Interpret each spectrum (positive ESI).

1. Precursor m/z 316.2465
67.0540: 12 = C5H7+
81.0694: 24 = C6H9+
83.0850: 11 = C6H11+
93.0693: 6 = C7H9+
95.0849: 28 = C7H11+
97.1007: 6 = C7H13+
107.0849: 15 = C8H11+
109.1005: 32 = C8H13+
111.0797: 10 = C7H11O+
121.1004: 50 = C9H13+
123.1160: 16 = C9H15+
125.0954: 14 = C8H13O+
133.1005: 7 = C10H13+
135.1160: 12 = C10H15+
139.1109: 5 = C9H15O+
147.1160: 11 = C11H15+
149.1316: 5 = C11H17+
161.1315: 5 = C12H17+
163.1473: 5 = C12H19+
201.1470: 5 = C11H21O3+
203.1783: 63 = C15H23+
221.1886: 100 = C15H25O+ loss of C2H9NO3
223.2041: 7 = C15H27O+ loss of C2H7NO3
249.1834: 17 = C16H25O2+ loss of CH9NO2
267.1938: 34 = C16H27O3+ loss of CH7NO
281.2097: 5 = C17H29O3+ loss of H2O + NH3
284.1922: 8
299.2203: 11 = C17H31O4+ loss of NH3
ID: The ion is C17H34NO4+. Confidence 1.00. Elutes at 9.2 min.

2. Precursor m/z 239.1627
67.0540: 7 = C5H7+
69.0695: 9 = C5H9+
81.0694: 14 = C6H9+
83.0849: 8 = C6H11+
93.0692: 8 = C7H9+
95.0849: 23 = C7H11+
97.0641: 7 = C6H9O+
105.0692: 8 = C8H9+
107.0848: 8 = C8H11+
109.0641: 8 = C7H9O+
109.1005: 13 = C8H13+
119.0848: 14 = C9H11+
121.1003: 8 = C9H13+
123.0796: 21 = C8H11O+
133.1003: 11 = C10H13+
135.1160: 6 = C10H15+
137.0953: 12 = C9H13O+
147.1160: 13 = C11H15+ loss of C3H8O3
161.1314: 18 = C12H17+ loss of C2H6O3
165.1264: 10 = C11H17O+ loss of C3H6O2
175.1470: 20 = C13H19+ loss of CH2O2 + H2O
179.1419: 22 = C12H19O+ loss of C2H4O2
185.1313: 11 = C14H17+ loss of 3 H2O
193.1575: 14 = C13H21O+ loss of CH2O2
203.1419: 13 = C14H19O+ loss of 2 H2O
207.1367: 21 = C13H19O2+ loss of CH4O
221.1521: 100 = C14H21O2+ loss of H2O
239.1619: 43 = C14H23O3+ precursor
ID: The ion is C14H23O3+. Confidence 1.00. Elutes at 9.1 min.

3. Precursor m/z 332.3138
70.0648: 2 = C4H8N+
88.0751: 7 = C4H10NO+
102.0907: 4 = C5H12NO+
165.0536: 20
270.2774: 38 = C17H36NO+ loss of C2H6O2
314.3036: 3 = C19H40NO2+ loss of H2O
332.3137: 100 = C19H42NO3+ precursor
ID: The ion is C19H42NO3+. Confidence 0.98. Elutes at 9.1 min.

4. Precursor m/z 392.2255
67.0540: 8 = C5H7+
81.0693: 11 = C6H9+
83.0485: 14 = C5H7O+
93.0693: 10 = C7H9+
95.0852: 11 = C7H11+
107.0846: 13 = C8H11+
109.1007: 15 = C8H13+
111.0432: 25 = C6H7O2+
111.0798: 9 = C7H11O+
113.0589: 12 = C6H9O2+
115.0382: 100 = C5H7O3+
115.0747: 20 = C6H11O2+
119.0845: 10 = C9H11+
133.1003: 60 = C10H13+
143.0696: 25 = C7H11O3+
149.0224: 10 = C8H5O3+
149.0952: 12 = C10H13O+
151.1108: 50 = C10H15O+
161.0952: 23 = C11H13O+
179.1056: 89 = C11H15O2+
183.1367: 23 = C11H19O2+
211.1314: 66 = C12H19O3+
229.1415: 30 = C12H21O4+
243.1573: 51 = C13H23O4+
315.1568: 18
343.1462: 12
357.2047: 11
375.1769: 9
ID: Ion C18H34NO8+, likely [M+NH4]+ of C18H30O8; structure open. Confidence 0.99. Elutes at 9.1 min.

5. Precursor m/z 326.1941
57.0698: 69 = C4H9+
69.0694: 5 = C5H9+
95.0850: 8 = C7H11+
97.0642: 7 = C6H9O+
101.0227: 6 = C4H5O3+
107.0849: 5 = C8H11+
109.1007: 6 = C8H13+
111.0797: 100 = C7H11O+
119.0850: 7 = C9H11+
121.1004: 6 = C9H13+
123.0796: 4 = C8H11O+
125.0948: 6 = C8H13O+
133.1003: 5 = C10H13+
151.1113: 6 = C10H15O+
161.0951: 5 = C11H13O+
165.0902: 6 = C10H13O2+
179.1054: 13 = C11H15O2+
207.1001: 40 = C12H15O3+
223.1311: 7 = C13H19O3+
225.1105: 14 = C12H17O4+
266.1814: 4
294.1777: 8
309.1674: 8 = C17H25O5+ loss of NH3
326.1974: 11 = C17H28NO5+ precursor
ID: Tentative composition C17H28NO5+. Confidence 0.88. Elutes at 9.1 min.

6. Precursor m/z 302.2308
57.0335: 7 = C3H5O+
135.1160: 7 = C10H15+
189.1626: 8 = C14H21+
225.1834: 36 = C14H25O2+ loss of C2H7NO2
235.1678: 13 = C15H23O2+ loss of CH9NO2
253.1782: 100 = C15H25O3+ loss of CH7NO
ID: The ion is C16H32NO4+. Confidence 1.00. Elutes at 9.2 min.

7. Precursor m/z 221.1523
67.0538: 13 = C5H7+
69.0694: 7 = C5H9+
79.0537: 13 = C6H7+
81.0693: 30 = C6H9+
91.0537: 13 = C7H7+
93.0693: 23 = C7H9+
95.0849: 48 = C7H11+
97.0640: 10 = C6H9O+
105.0693: 27 = C8H9+
107.0847: 19 = C8H11+
109.1003: 11 = C8H13+
119.0848: 44 = C9H11+
121.1004: 18 = C9H13+
123.0796: 53 = C8H11O+ loss of C6H10O
129.0689: 16
133.1003: 38 = C10H13+ loss of C4H8O2
135.1159: 13 = C10H15+ loss of C4H6O2
137.0954: 31 = C9H13O+ loss of C5H8O
143.0845: 10 = C11H11+ loss of C3H10O2
147.1158: 27 = C11H15+ loss of C3H6O2
159.1158: 9 = C12H15+ loss of C2H6O2
161.0950: 13 = C11H13O+ loss of C3H8O
161.1317: 16 = C12H17+ loss of C2H4O2
175.1470: 97 = C13H19+ loss of CH2O2
185.1314: 65 = C14H17+ loss of 2 H2O
193.1575: 38 = C13H21O+ loss of CO
203.1419: 71 = C14H19O+ loss of H2O
221.1519: 100 = C14H21O2+ precursor
ID: The ion is C14H21O2+. Confidence 1.00. Elutes at 9.1 min.

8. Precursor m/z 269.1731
57.0698: 13 = C4H9+
73.0643: 4 = C4H9O+
95.0849: 8 = C7H11+
107.0848: 5 = C8H11+
109.1005: 17 = C8H13+
125.0954: 5 = C8H13O+
135.0796: 11 = C9H11O+
137.0953: 9 = C9H13O+
139.0745: 12 = C8H11O2+
149.1316: 12 = C11H17+
151.1472: 11 = C11H19+
153.0900: 5 = C9H13O2+
167.1420: 8 = C11H19O+
175.1471: 4 = C13H19+ loss of C2H6O4
181.0848: 10 = C10H13O3+ loss of C5H12O
191.1420: 10 = C13H19O+ loss of C2H6O3
193.1576: 9 = C13H21O+ loss of C2H4O3
195.1368: 100 = C12H19O2+ loss of C3H6O2
213.1107: 19 = C11H17O4+ loss of C4H8
219.1367: 5 = C14H19O2+ loss of CH6O2
237.1470: 10 = C14H21O3+ loss of CH4O
251.1990: 5
269.1736: 23 = C15H25O4+ precursor
ID: The ion is C15H25O4+. Confidence 1.00. Elutes at 9.1 min.

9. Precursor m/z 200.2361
57.0698: 47 = C4H9+
69.0695: 4 = C5H9+
70.0728: 3
71.0851: 38 = C5H11+
72.9424: 4
81.0694: 4
85.1006: 22 = C6H13+
93.0693: 2
94.0728: 2
95.0849: 4
122.1037: 6
137.0587: 3
140.1143: 3
200.2360: 100 = C13H30N+ precursor
ID: The ion is C13H30N+. Likely class: Organonitrogen compounds. Confidence 1.00. Elutes at 9.2 min.

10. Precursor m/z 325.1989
57.0698: 45 = C4H9+
69.0695: 29 = C5H9+
81.0694: 36 = C6H9+
83.0849: 24 = C6H11+
93.0693: 28 = C7H9+
95.0849: 52 = C7H11+
107.0848: 35 = C8H11+
109.1004: 42 = C8H13+
115.0384: 21 = C5H7O3+
119.0848: 31 = C9H11+
121.1005: 31 = C9H13+
123.0798: 26 = C8H11O+
123.1160: 23 = C9H15+
133.1003: 26 = C10H13+
137.0951: 22 = C9H13O+
145.1002: 25 = C11H13+
147.1161: 22 = C11H15+
149.0952: 23 = C10H13O+
163.1107: 26 = C11H15O+
173.1318: 20 = C13H17+
191.1053: 29 = C12H15O2+
209.1158: 29 = C12H17O3+
223.1291: 29
247.1676: 28 = C16H23O2+ loss of C2H6O3
265.1793: 38
275.1625: 42 = C17H23O3+ loss of CH6O2
279.1943: 100 = C17H27O3+ loss of CH2O2
293.1730: 41 = C17H25O4+ loss of CH4O
ID: The ion is C18H29O5+. Confidence 0.99. Elutes at 9.1 min.

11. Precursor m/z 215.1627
67.0539: 25 = C5H7+
69.0695: 9 = C5H9+
81.0694: 100 = C6H9+
95.0849: 63 = C7H11+
105.0693: 5 = C8H9+
107.0848: 4 = C8H11+
123.1159: 4 = C9H15+ loss of C3H8O3
137.1317: 92 = C10H17+ loss of C2H6O3
147.1159: 22 = C11H15+ loss of CH8O3
155.1421: 5 = C10H19O+ loss of C2H4O2
165.1264: 32 = C11H17O+ loss of CH6O2
183.1368: 11 = C11H19O2+ loss of CH4O
ID: The ion is C12H23O3+. Confidence 1.00. Elutes at 9.1 min.

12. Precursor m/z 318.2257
67.0540: 11 = C5H7+
69.0695: 11 = C5H9+
81.0696: 17 = C6H9+
85.0642: 18 = C5H9O+
95.0850: 24 = C7H11+
101.0590: 11 = C5H9O2+
107.0847: 16 = C8H11+
109.1005: 20 = C8H13+
115.0745: 19 = C6H11O2+
127.1107: 12 = C8H15O+
129.0539: 10 = C6H9O3+
129.0900: 17 = C7H13O2+
149.1314: 15 = C11H17+
159.1156: 10 = C12H15+
163.1471: 13 = C12H19+
173.1314: 67 = C13H17+
175.1470: 15 = C13H19+
191.1418: 57 = C13H19O+
193.1575: 13 = C13H21O+
201.1260: 10 = C14H17O+
209.1522: 29 = C13H21O2+
219.1370: 30 = C14H19O2+ loss of C2H13NO3
223.1676: 100 = C14H23O2+ loss of C2H9NO3
237.1469: 81 = C14H21O3+ loss of C2H11NO2
241.1787: 10 = C14H25O3+ loss of C2H7NO2
251.1623: 10 = C15H23O3+ loss of CH9NO2
255.1574: 39 = C14H23O4+ loss of C2H9NO
269.1731: 66 = C15H25O4+ loss of CH7NO
ID: The ion is C16H32NO5+. Confidence 1.00. Elutes at 9.1 min.

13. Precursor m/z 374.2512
247.1678: 16 = C16H23O2+
265.1782: 30 = C16H25O3+
275.1623: 44 = C17H23O3+ loss of C2H13NO3
279.1934: 10 = C17H27O3+ loss of C2H9NO3
293.1728: 100 = C17H25O4+ loss of C2H11NO2
307.1884: 26 = C18H27O4+ loss of CH9NO2
325.1977: 9
ID: Ion C19H36NO6+, likely [M+NH4]+ of C19H32O6; structure open. Confidence 0.98. Elutes at 9.1 min.

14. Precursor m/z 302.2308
57.0335: 5 = C3H5O+
67.0540: 8 = C5H7+
74.0595: 5
81.0694: 10 = C6H9+
88.0751: 13
93.0693: 4 = C7H9+
95.0849: 13 = C7H11+
96.0882: 5
107.0848: 6 = C8H11+
109.1005: 5 = C8H13+
111.0433: 6 = C6H7O2+
133.1004: 5 = C10H13+
135.1161: 5 = C10H15+
149.1316: 6 = C11H17+
173.1315: 8 = C13H17+
174.1348: 30
176.1505: 6
189.1626: 12 = C14H21+
191.1420: 5 = C13H19O+
192.1452: 17
224.1712: 18
225.1834: 46 = C14H25O2+ loss of C2H7NO2
235.1676: 5 = C15H23O2+ loss of CH9NO2
238.1502: 8
253.1782: 100 = C15H25O3+ loss of CH7NO
256.2618: 12
ID: Ion C16H32NO4+, likely [M+NH4]+ of C16H28O4; structure open. Confidence 0.98. Elutes at 9.1 min.

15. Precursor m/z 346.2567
67.0539: 18 = C5H7+
69.0696: 16 = C5H9+
81.0694: 45 = C6H9+
83.0850: 17 = C6H11+
91.0537: 23 = C7H7+
95.0849: 49 = C7H11+
97.1006: 15 = C7H13+
107.0848: 15 = C8H11+
109.1005: 43 = C8H13+
121.1003: 26 = C9H13+
123.1160: 22 = C9H15+
125.0955: 15 = C8H13O+
133.1003: 21 = C10H13+
135.1160: 30 = C10H15+
137.0953: 14 = C9H13O+
149.1318: 14 = C11H17+
151.1107: 18 = C10H15O+
153.0901: 30 = C9H13O2+
215.1781: 57 = C16H23+
233.1886: 62 = C16H25O+
251.1991: 44 = C16H27O2+ loss of C2H9NO3
254.2467: 16 = C16H32NO+ loss of C2H4O4
261.1834: 46 = C17H25O2+ loss of CH11NO3
265.2146: 100 = C17H29O2+ loss of CH7NO3
279.1937: 90 = C17H27O3+ loss of CH9NO2
297.2031: 20
311.2199: 46 = C18H31O4+ loss of H2O + NH3
315.1790: 24
ID: The ion is C18H36NO5+. Confidence 1.00. Elutes at 9.1 min.

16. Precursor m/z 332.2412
69.0695: 5 = C5H9+
81.0695: 7 = C6H9+
83.0849: 6 = C6H11+
93.0694: 5 = C7H9+
95.0849: 15 = C7H11+
97.0644: 5 = C6H9O+
107.0849: 8 = C8H11+
109.1006: 11 = C8H13+
111.0433: 13 = C6H7O2+
119.0847: 4 = C9H11+
121.1003: 8 = C9H13+
135.1160: 16 = C10H15+
153.1261: 5 = C10H17O+
165.0536: 9 = C9H9O3+
187.1468: 8 = C14H19+
191.1781: 9 = C14H23+
195.1728: 6 = C13H23O+
205.1572: 7 = C14H21O+
209.1888: 13 = C14H25O+
219.1731: 5 = C15H23O+
223.1673: 6 = C14H23O2+
233.1521: 6 = C15H21O2+ loss of C2H13NO3
237.1836: 21 = C15H25O2+ loss of C2H9NO3
247.1678: 9 = C16H23O2+ loss of CH11NO3
265.1783: 37 = C16H25O3+ loss of CH9NO2
270.2777: 7
283.1887: 100 = C16H27O4+ loss of CH7NO
297.2067: 11
ID: Ion C17H34NO5+, likely [M+NH4]+ of C17H30O5; structure open. Confidence 0.98. Elutes at 9.2 min.

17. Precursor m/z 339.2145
69.0695: 27 = C5H9+
81.0694: 45 = C6H9+
93.0694: 29 = C7H9+
95.0849: 56 = C7H11+
107.0848: 41 = C8H11+
109.1005: 44 = C8H13+
115.0383: 26 = C5H7O3+
119.0848: 41 = C9H11+
121.1003: 58 = C9H13+
131.0848: 37 = C10H11+
133.1004: 43 = C10H13+
135.1160: 57 = C10H15+
145.1003: 69 = C11H13+
147.1159: 27 = C11H15+
149.0953: 27 = C10H13O+
159.0794: 36 = C11H11O+
211.1470: 74 = C16H19+
221.1317: 33 = C17H17+
229.1571: 85 = C16H21O+
239.1415: 48 = C17H19O+
257.1519: 100 = C17H21O2+ loss of C2H10O3
261.1837: 57 = C17H25O2+ loss of C2H6O3
263.1990: 46 = C17H27O2+ loss of C2H4O3
275.1622: 61 = C17H23O3+ loss of C2H8O2
279.1960: 29
289.1777: 89 = C18H25O3+ loss of CH6O2
307.1886: 74 = C18H27O4+ loss of CH4O
339.2111: 43 = C19H31O5+ precursor
ID: The ion is C19H31O5+. Confidence 1.00. Elutes at 9.1 min.

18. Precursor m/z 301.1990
67.0539: 23 = C5H7+
81.0694: 23 = C6H9+
83.0852: 5 = C6H11+
93.0693: 9 = C7H9+
95.0849: 37 = C7H11+
97.0642: 6 = C6H9O+
107.0849: 15 = C8H11+
109.1006: 15 = C8H13+
111.0434: 23 = C6H7O2+
119.0847: 5 = C9H11+
125.0953: 5 = C8H13O+
131.0848: 15 = C10H11+
133.1005: 5 = C10H13+
135.0797: 5 = C9H11O+
147.1159: 10 = C11H15+
149.1316: 15 = C11H17+
153.0900: 15 = C9H13O2+
163.1469: 7 = C12H19+
173.1315: 100 = C13H17+
175.1471: 21 = C13H19+
191.1418: 59 = C13H19O+
193.1575: 11 = C13H21O+
201.1259: 9 = C14H17O+
209.1523: 6 = C13H21O2+ loss of C3H8O3
219.1367: 15 = C14H19O2+ loss of C2H10O3
223.1678: 62 = C14H23O2+ loss of C2H6O3
237.1469: 25 = C14H21O3+ loss of C2H8O2
269.1753: 6
ID: Ion C16H29O5+, likely [M+H]+ of C16H28O5; structure open. Confidence 0.96. Elutes at 9.1 min.

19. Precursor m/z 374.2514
57.0699: 11 = C4H9+
95.0850: 8 = C7H11+
107.0849: 15 = C8H11+
109.1008: 11 = C8H13+
111.0798: 9 = C7H11O+
119.0848: 23 = C9H11+
121.1006: 10 = C9H13+
123.0796: 15 = C8H11O+
133.1003: 12 = C10H13+
135.0791: 8 = C9H11O+
149.0954: 13 = C10H13O+
151.1110: 15 = C10H15O+
167.1057: 12 = C10H15O2+
195.1007: 16 = C11H15O3+
213.1105: 21 = C11H17O4+
223.0949: 11
229.1587: 10
241.1053: 9
247.1678: 24 = C16H23O2+
255.1205: 10
257.1524: 10 = C17H21O2+
265.1786: 19 = C16H25O3+
275.1625: 100 = C17H23O3+ loss of C2H13NO3
279.1947: 14 = C17H27O3+ loss of C2H9NO3
293.1729: 49 = C17H25O4+ loss of C2H11NO2
307.1886: 68 = C18H27O4+ loss of CH9NO2
325.1996: 20 = C18H29O5+ loss of CH7NO
339.2159: 20
ID: Ion C19H36NO6+, likely [M+NH4]+ of C19H32O6; structure open. Confidence 0.94. Elutes at 9.2 min.

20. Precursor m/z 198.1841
55.0542: 3 = C4H7+
57.0699: 1 = C4H9+
67.0539: 3 = C5H7+
69.0331: 1 = C4H5O+
69.0695: 15 = C5H9+
71.0852: 1 = C5H11+
73.0643: 1 = C4H9O+
79.0538: 4 = C6H7+
81.0694: 8 = C6H9+
83.0485: 3 = C5H7O+
83.0849: 2 = C6H11+
86.0594: 12 = C4H8NO+
93.0693: 9 = C7H9+
95.0849: 5 = C7H11+
97.0642: 5 = C6H9O+
97.1006: 7 = C7H13+
107.0848: 3 = C8H11+ loss of C4H13NO
111.1161: 3 = C8H15+ loss of C4H9NO
121.1004: 16 = C9H13+ loss of C3H11NO
131.0846: 2
139.1109: 9 = C9H15O+ loss of C3H9N
149.0950: 2
163.1471: 1 = C12H19+ loss of H2O + NH3
198.1840: 100 = C12H24NO+ precursor
ID: The ion is C12H24NO+. Confidence 1.00. Elutes at 9.1 min.

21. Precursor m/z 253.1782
57.0334: 6 = C3H5O+
67.0539: 5 = C5H7+
81.0694: 11 = C6H9+
85.0642: 7 = C5H9O+
93.0693: 8 = C7H9+
95.0849: 19 = C7H11+
105.0692: 8 = C8H9+
107.0847: 6 = C8H11+
109.1007: 4 = C8H13+
111.0796: 6 = C7H11O+
119.0848: 10 = C9H11+
121.1003: 4 = C9H13+
123.0795: 11 = C8H11O+
129.0691: 6 = C10H9+
133.1003: 9 = C10H13+
135.1159: 8 = C10H15+
137.0953: 7 = C9H13O+
143.0846: 4
147.1158: 8 = C11H15+
161.1313: 4 = C12H17+ loss of C3H8O3
175.1470: 40 = C13H19+ loss of C2H6O3
185.1314: 30 = C14H17+ loss of CH8O3
189.1625: 6 = C14H21+ loss of CH2O2 + H2O
193.1576: 21 = C13H21O+ loss of C2H4O2
203.1418: 50 = C14H19O+ loss of CH6O2
221.1521: 100 = C14H21O2+ loss of CH4O
225.1835: 14 = C14H25O2+ loss of CO
253.1782: 28 = C15H25O3+ precursor
ID: The ion is C15H25O3+. Confidence 1.00. Elutes at 9.1 min.

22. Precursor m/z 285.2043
57.0335: 11 = C3H5O+
57.0698: 10 = C4H9+
69.0695: 9 = C5H9+
81.0694: 17 = C6H9+
83.0850: 9 = C6H11+
85.0642: 17 = C5H9O+
93.0693: 12 = C7H9+
95.0849: 21 = C7H11+
97.1005: 8 = C7H13+
107.0848: 12 = C8H11+
109.1005: 14 = C8H13+
115.0382: 8 = C5H7O3+
119.0848: 11 = C9H11+
121.1004: 11 = C9H13+
133.1004: 13 = C10H13+
135.1159: 12 = C10H15+
147.1158: 10 = C11H15+
149.1316: 9 = C11H17+
151.1109: 9 = C10H15O+
175.1469: 11 = C13H19+
189.1625: 18 = C14H21+ loss of C2H8O4
217.1570: 8 = C15H21O+ loss of CH8O3
221.1520: 20 = C14H21O2+ loss of C2H8O2
225.1832: 58 = C14H25O2+ loss of C2H4O2
235.1677: 25 = C15H23O2+ loss of CH6O2
244.2618: 10
249.1831: 12 = C16H25O2+ loss of 2 H2O
253.1782: 100 = C15H25O3+ loss of CH4O
ID: Ion C16H29O4+, likely [M+H]+ of C16H28O4; structure open. Confidence 0.93. Elutes at 9.1 min.

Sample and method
Source given for the study: environmental samples
Method: laboratory 30
Material: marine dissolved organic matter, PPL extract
Extract: PPL solid-phase extraction
Study: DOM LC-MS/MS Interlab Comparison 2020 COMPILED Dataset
